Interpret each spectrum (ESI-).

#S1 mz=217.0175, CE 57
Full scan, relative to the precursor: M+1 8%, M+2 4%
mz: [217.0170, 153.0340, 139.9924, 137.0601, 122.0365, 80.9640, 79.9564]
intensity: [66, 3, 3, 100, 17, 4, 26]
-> Ion C8H9O5S-, likely [M-H]- of C8H10O5S; structure open. Class: Organic sulfuric acids and derivatives. Confidence 0.87. Eluted at 22 s.
Peak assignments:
  m/z 122.0365 C7H6O2-•
  m/z 137.0601 C8H9O2-
  m/z 217.0170 C8H9O5S- (precursor)
Ranked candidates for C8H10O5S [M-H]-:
  2-methoxy-4-methylphenol sulfate, COc1cc(C)ccc1OS(=O)(=O)O: 0.39
  none of these: 0.61

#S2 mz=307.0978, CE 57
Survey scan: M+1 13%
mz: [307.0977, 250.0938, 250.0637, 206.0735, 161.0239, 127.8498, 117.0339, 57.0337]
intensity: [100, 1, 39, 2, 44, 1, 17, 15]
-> Ion C19H15O4-, likely [M-H]- of C19H16O4; structure open. Class: Coumarins and derivatives. Confidence 0.99. Eluted at 23 s.
Peak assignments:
  m/z 57.0337 C3H5O-
  m/z 117.0339 C8H5O-
  m/z 161.0239 C9H5O3-
  m/z 250.0637 C16H10O3-•
  m/z 307.0977 C19H15O4- (precursor)

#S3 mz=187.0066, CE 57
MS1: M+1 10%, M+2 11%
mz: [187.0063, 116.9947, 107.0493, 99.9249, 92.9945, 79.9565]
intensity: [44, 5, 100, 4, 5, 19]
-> Ion C7H7O4S-, likely [M-H]- of C7H8O4S; structure open. Class: Organic sulfuric acids and derivatives. Confidence 1.00. Eluted at 23 s.
Peak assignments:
  m/z 107.0493 C7H7O-
  m/z 187.0063 C7H7O4S- (precursor)
Ranked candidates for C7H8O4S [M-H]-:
  p-Cresol sulfate, Cc1ccc(OS(=O)(=O)O)cc1: 0.31
  (3-methylphenyl) hydrogen sulfate, Cc1cccc(OS(=O)(=O)O)c1: 0.10
  o-cresol sulfate, Cc1ccccc1OS(=O)(=O)O: 0.08
  none of these: 0.51

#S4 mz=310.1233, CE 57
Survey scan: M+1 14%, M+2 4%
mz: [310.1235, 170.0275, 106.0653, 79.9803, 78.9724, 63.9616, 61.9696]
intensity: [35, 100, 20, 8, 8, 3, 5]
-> Putatively tolazamide (C14H21N3O3S, [M-H]-): C1CCCCN(NC(=O)NS(=O)(=O)c2ccc(C)cc2)C1 A positional isomer or stereoisomer could give the same spectrum. Compound class: Benzenoids > Benzene and substituted derivatives. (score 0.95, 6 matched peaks). Eluted at 24 s.
Peak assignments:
  m/z 106.0653 C7H8N-
  m/z 170.0275 C7H8NO2S- (*NS(=O)(=O)c1ccc(C)cc1)
  m/z 310.1235 C14H20N3O3S- (precursor)

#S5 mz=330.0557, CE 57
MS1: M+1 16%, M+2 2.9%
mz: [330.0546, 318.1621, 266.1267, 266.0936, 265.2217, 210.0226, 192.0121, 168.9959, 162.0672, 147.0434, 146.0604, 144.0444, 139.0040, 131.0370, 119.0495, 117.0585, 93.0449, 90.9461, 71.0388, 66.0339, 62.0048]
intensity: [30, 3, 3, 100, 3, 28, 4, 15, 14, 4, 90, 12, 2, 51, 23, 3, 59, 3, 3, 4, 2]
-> Level 2: Piroxicam | C15H13N3O4S | [M-H]- | CN1C(C(=O)Nc2ccccn2)=C(O)c2ccccc2S1(=O)=O The isomer CN1C(C(=O)Nc2ccccn2)C(=O)c2ccccc2S1(=O)=O fits about as well. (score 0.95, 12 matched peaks). Eluted at 24 s.
Peak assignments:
  m/z 66.0339 C4H4N-
  m/z 93.0449 C5H5N2-
  m/z 119.0495 C8H7O-
  m/z 131.0370 C8H5NO-•
  m/z 144.0444 C9H6NO-
  m/z 146.0604 C9H8NO-
  m/z 147.0434 C9H7O2-
  m/z 168.9959 C7H5O3S-
  m/z 192.0121 C9H6NO2S-
  m/z 210.0226 C9H8NO3S-
  m/z 266.0936 C15H12N3O2-
  m/z 330.0546 C15H12N3O4S- (precursor)

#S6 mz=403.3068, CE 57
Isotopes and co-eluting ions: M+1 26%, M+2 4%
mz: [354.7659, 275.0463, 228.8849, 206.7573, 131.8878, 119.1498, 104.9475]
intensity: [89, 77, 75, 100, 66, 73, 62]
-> Unknown. Eluted at 24 s.

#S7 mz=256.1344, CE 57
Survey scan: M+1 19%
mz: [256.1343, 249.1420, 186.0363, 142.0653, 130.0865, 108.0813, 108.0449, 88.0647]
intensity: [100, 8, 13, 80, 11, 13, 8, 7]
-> Ion formula probably C16H18NO2-. Confidence 0.73. Eluted at 25 s.
Peak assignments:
  m/z 108.0449 C6H6NO-
  m/z 108.0813 C7H10N-
  m/z 130.0865 C6H12NO2-
  m/z 142.0653 C10H8N-
  m/z 256.1343 C16H18NO2- (precursor)

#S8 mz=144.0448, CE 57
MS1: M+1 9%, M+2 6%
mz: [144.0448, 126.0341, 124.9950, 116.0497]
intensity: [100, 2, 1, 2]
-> Ion C9H6NO-, likely [M-H]- of C9H7NO; structure open. Confidence 0.98. Eluted at 25 s.
Peak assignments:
  m/z 116.0497 C8H6N-
  m/z 144.0448 C9H6NO- (precursor)
Ranked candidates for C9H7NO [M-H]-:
  Indole-3-carboxaldehyde, O=Cc1c[nH]c2ccccc12: 0.36
  Benzoylacetonitrile, N#CCC(=O)c1ccccc1: 0.04
  none of these: 0.60

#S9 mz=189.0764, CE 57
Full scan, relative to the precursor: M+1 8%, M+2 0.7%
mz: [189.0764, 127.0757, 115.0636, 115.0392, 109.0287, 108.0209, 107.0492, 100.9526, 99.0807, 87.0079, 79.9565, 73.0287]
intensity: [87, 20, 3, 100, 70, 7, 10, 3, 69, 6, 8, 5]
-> The ion is C8H13O5-. Confidence 1.00. Eluted at 26 s.
Peak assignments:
  m/z 73.0287 C3H5O2-
  m/z 87.0079 C3H3O3-
  m/z 99.0807 C6H11O-
  m/z 107.0492 C7H7O-
  m/z 109.0287 C6H5O2-
  m/z 115.0392 C5H7O3-
  m/z 127.0757 C7H11O2-
  m/z 189.0764 C8H13O5- (precursor)

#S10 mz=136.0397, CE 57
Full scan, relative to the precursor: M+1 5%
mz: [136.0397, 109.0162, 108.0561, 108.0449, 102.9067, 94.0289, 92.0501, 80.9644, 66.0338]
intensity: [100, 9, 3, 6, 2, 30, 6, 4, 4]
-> Ion C7H6NO2-, likely [M-H]- of C7H7NO2; structure open. Confidence 0.82. Eluted at 26 s.
Peak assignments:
  m/z 66.0338 C4H4N-
  m/z 92.0501 C6H6N-
  m/z 94.0289 C5H4NO-
  m/z 108.0449 C6H6NO-
  m/z 109.0162 C5H3NO2-•
  m/z 136.0397 C7H6NO2- (precursor)

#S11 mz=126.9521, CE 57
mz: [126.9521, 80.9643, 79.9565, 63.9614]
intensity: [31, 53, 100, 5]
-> Ion CH3O3S2-, likely [M-H]- of CH4O3S2; structure open. Confidence 0.99. Eluted at 26 s.
Peak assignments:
  m/z 80.9643 HO3S-
  m/z 126.9521 CH3O3S2- (precursor)
Ranked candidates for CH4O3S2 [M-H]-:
  sulfanylmethanesulfonic acid, O=S(=O)(O)CS: 0.38
  sulfosulfanylmethane, CSS(=O)(=O)O: 0.37
  none of these: 0.25

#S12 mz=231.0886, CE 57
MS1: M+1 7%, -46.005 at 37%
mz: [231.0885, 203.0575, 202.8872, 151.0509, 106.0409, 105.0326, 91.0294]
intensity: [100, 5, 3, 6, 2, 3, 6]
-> Ion formula probably C11H11N4O2-. Confidence 0.83. Eluted at 28 s.
Peak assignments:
  m/z 91.0294 C5H3N2-
  m/z 105.0326 C5H3N3-•
  m/z 106.0409 C5H4N3-
  m/z 151.0509 C7H7N2O2-
  m/z 203.0575 C9H7N4O2-
  m/z 231.0885 C11H11N4O2- (precursor)

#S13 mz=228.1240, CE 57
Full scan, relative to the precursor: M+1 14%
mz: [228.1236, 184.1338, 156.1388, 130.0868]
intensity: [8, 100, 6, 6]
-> Ion C11H18NO4-, likely [M-H]- of C11H19NO4; structure open. Class: Carboxylic acids and derivatives. Confidence 0.99. Eluted at 28 s.
Peak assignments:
  m/z 130.0868 C6H12NO2-
  m/z 156.1388 C9H18NO-
  m/z 184.1338 C10H18NO2-
  m/z 228.1236 C11H18NO4- (precursor)

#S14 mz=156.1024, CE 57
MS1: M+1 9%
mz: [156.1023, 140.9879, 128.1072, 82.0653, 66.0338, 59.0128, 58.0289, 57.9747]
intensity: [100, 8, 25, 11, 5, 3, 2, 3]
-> The ion is C8H14NO2-. Confidence 0.99. Eluted at 29 s.
Peak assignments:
  m/z 58.0289 C2H4NO-
  m/z 59.0128 C2H3O2-
  m/z 66.0338 C4H4N-
  m/z 82.0653 C5H8N-
  m/z 128.1072 C7H14NO-
  m/z 156.1023 C8H14NO2- (precursor)

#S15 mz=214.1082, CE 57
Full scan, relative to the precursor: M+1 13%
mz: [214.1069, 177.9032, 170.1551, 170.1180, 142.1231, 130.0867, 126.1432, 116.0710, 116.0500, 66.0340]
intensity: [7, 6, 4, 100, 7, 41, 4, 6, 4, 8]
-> Ion C10H16NO4-, likely [M-H]- of C10H17NO4; structure open. Confidence 0.96. Eluted at 29 s.
Peak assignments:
  m/z 66.0340 C4H4N-
  m/z 116.0500 C8H6N-
  m/z 116.0710 C5H10NO2-
  m/z 130.0867 C6H12NO2-
  m/z 142.1231 C8H16NO-
  m/z 170.1180 C9H16NO2-
  m/z 214.1069 C10H16NO4- (precursor)
Ranked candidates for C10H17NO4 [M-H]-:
  4-methyl-2-(2-oxobutanoylamino)pentanoic acid, CCC(=O)C(=O)NC(CC(C)C)C(=O)O: 0.24
  Dihydrokainic acid, CC(C)C1CNC(C(=O)O)C1CC(=O)O: 0.04
  4-methyl-2-(4-oxobutanoylamino)pentanoic acid, CC(C)CC(NC(=O)CCC=O)C(=O)O: 0.04
  CCC(=O)C(=O)NC(C(=O)O)C(C)CC (in silico): 0.03
  none of these: 0.65

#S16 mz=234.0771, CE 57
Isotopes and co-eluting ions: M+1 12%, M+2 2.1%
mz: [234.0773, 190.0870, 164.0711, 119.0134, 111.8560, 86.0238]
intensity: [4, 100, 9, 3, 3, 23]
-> Ion C12H12NO4-, likely [M-H]- of C12H13NO4; structure open. Class: Carboxylic acids and derivatives. Confidence 0.99. Eluted at 30 s.
Peak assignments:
  m/z 86.0238 C3H4NO2-
  m/z 164.0711 C9H10NO2-
  m/z 190.0870 C11H12NO2-
  m/z 234.0773 C12H12NO4- (precursor)
Ranked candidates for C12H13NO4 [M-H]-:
  2-(2-oxopropanoylamino)-3-phenylpropanoic acid, CC(=O)C(=O)NC(Cc1ccccc1)C(=O)O: 0.29
  2-[[(2S)-oxirane-2-carbonyl]amino]-3-phenylpropanoic acid, O=C(O)C(Cc1ccccc1)NC(=O)C1CO1: 0.05
  2-(2-carboxyethylideneamino)-3-phenylpropanoic acid, O=C(O)CC=NC(Cc1ccccc1)C(=O)O: 0.04
  none of these: 0.62

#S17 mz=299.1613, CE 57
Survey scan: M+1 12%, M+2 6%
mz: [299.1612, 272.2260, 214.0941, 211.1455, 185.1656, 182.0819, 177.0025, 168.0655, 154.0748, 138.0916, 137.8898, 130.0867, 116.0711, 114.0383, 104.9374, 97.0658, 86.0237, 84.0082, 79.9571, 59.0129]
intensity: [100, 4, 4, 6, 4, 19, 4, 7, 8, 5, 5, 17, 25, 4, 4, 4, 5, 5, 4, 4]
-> Ion C14H23N2O5-, likely [M-H]- of C14H24N2O5; structure open. Confidence 0.95. Eluted at 30 s.
Peak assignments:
  m/z 59.0129 C2H3O2-
  m/z 84.0082 C3H2NO2-
  m/z 86.0237 C3H4NO2-
  m/z 97.0658 C6H9O-
  m/z 116.0711 C5H10NO2-
  m/z 130.0867 C6H12NO2-
  m/z 138.0916 C8H12NO-
  m/z 154.0748 C7H10N2O2-•
  m/z 168.0655 C8H10NO3-
  m/z 182.0819 C9H12NO3-
  m/z 185.1656 C10H21N2O-
  m/z 214.0941 C9H14N2O4-•
  m/z 299.1612 C14H23N2O5- (precursor)

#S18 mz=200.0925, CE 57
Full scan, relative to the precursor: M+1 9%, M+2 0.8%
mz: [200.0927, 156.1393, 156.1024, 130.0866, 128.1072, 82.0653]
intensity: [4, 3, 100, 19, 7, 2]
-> Ion C9H14NO4-, likely [M-H]- of C9H15NO4; structure open. Confidence 0.99. Eluted at 30 s.
Peak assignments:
  m/z 128.1072 C7H14NO-
  m/z 130.0866 C6H12NO2-
  m/z 156.1024 C8H14NO2-
  m/z 200.0927 C9H14NO4- (precursor)
Ranked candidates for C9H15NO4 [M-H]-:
  4-methyl-2-(2-oxopropanoylamino)pentanoic acid, CC(=O)C(=O)NC(CC(C)C)C(=O)O: 0.10
  none of these: 0.90

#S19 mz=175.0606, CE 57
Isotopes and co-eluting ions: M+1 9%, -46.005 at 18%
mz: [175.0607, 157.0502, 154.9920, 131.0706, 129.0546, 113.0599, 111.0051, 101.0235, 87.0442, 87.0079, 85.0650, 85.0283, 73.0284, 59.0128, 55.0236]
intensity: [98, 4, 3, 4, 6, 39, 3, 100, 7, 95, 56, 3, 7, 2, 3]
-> The ion is C7H11O5-. Confidence 1.00. Eluted at 32 s.
Peak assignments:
  m/z 73.0284 C3H5O2-
  m/z 85.0650 C5H9O-
  m/z 87.0079 C3H3O3-
  m/z 87.0442 C4H7O2-
  m/z 101.0235 C4H5O3-
  m/z 113.0599 C6H9O2-
  m/z 129.0546 C6H9O3-
  m/z 157.0502 C7H9O4-
  m/z 175.0607 C7H11O5- (precursor)

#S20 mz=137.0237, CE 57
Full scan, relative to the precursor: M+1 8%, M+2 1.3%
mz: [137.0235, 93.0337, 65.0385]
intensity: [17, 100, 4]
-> Ion C7H5O3-, likely [M-H]- of C7H6O3; structure open. Confidence 0.94. Eluted at 32 s.
Peak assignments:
  m/z 65.0385 C5H5-
  m/z 93.0337 C6H5O-
  m/z 137.0235 C7H5O3- (precursor)
Ranked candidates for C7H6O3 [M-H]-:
  Salicylic acid, O=C(O)c1ccccc1O: 0.36
  7-oxabicyclo[4.1.0]hepta-2,4-diene-2-carboxylic acid, O=C(O)C1=CC=CC2OC12: 0.11
  4-Hydroxybenzoic acid, O=C(O)c1ccc(O)cc1: 0.08
  none of these: 0.45

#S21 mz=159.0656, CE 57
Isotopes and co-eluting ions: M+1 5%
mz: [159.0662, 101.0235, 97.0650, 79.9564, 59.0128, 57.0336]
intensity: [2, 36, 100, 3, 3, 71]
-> The ion is C7H11O4-. Confidence 1.00. Eluted at 32 s.
Peak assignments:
  m/z 57.0336 C3H5O-
  m/z 97.0650 C6H9O-
  m/z 101.0235 C4H5O3-
  m/z 159.0662 C7H11O4- (precursor)

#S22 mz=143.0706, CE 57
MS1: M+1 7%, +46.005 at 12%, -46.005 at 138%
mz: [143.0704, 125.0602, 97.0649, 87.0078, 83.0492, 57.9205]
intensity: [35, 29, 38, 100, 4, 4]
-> Ion formula probably C7H11O3-. Confidence 0.90. Eluted at 33 s.
Peak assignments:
  m/z 83.0492 C5H7O-
  m/z 87.0078 C3H3O3-
  m/z 97.0649 C6H9O-
  m/z 125.0602 C7H9O2-
  m/z 143.0704 C7H11O3- (precursor)

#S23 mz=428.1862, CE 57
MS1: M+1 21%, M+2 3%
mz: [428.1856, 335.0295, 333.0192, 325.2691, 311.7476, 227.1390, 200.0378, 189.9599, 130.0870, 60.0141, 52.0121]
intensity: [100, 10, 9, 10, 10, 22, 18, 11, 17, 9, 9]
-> Unassigned. Eluted at 33 s.

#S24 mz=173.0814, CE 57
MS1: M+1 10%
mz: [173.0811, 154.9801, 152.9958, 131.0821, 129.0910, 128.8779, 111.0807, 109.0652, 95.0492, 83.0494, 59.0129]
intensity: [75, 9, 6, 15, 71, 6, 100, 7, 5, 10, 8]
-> Ion C8H13O4-, likely [M-H]- of C8H14O4; structure open. Class: Fatty Acyls. Confidence 1.00. Eluted at 34 s.
Peak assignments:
  m/z 59.0129 C2H3O2-
  m/z 83.0494 C5H7O-
  m/z 95.0492 C6H7O-
  m/z 109.0652 C7H9O-
  m/z 111.0807 C7H11O-
  m/z 129.0910 C7H13O2-
  m/z 173.0811 C8H13O4- (precursor)
Ranked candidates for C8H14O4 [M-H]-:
  Suberic acid, O=C(O)CCCCCCC(=O)O: 0.06
  2-Ethyladipic acid, CCC(CCCC(=O)O)C(=O)O: 0.05
  none of these: 0.89

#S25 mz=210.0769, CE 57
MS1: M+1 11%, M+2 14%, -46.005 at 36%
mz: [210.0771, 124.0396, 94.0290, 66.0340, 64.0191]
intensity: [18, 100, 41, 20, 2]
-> The ion is C10H12NO4-. Confidence 1.00. Eluted at 34 s.
Peak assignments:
  m/z 66.0340 C4H4N-
  m/z 94.0290 C5H4NO-
  m/z 124.0396 C6H6NO2-
  m/z 210.0771 C10H12NO4- (precursor)

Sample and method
MS platform: Thermo Q Exactive HF hybrid Orbitrap
Run type: pooled QC
Sample: material: Media; chromatography: HILIC; ACQUITY UPLC BEH Amide (150 x 2.1mm,1.7um); sample source: bacterial growth media
Data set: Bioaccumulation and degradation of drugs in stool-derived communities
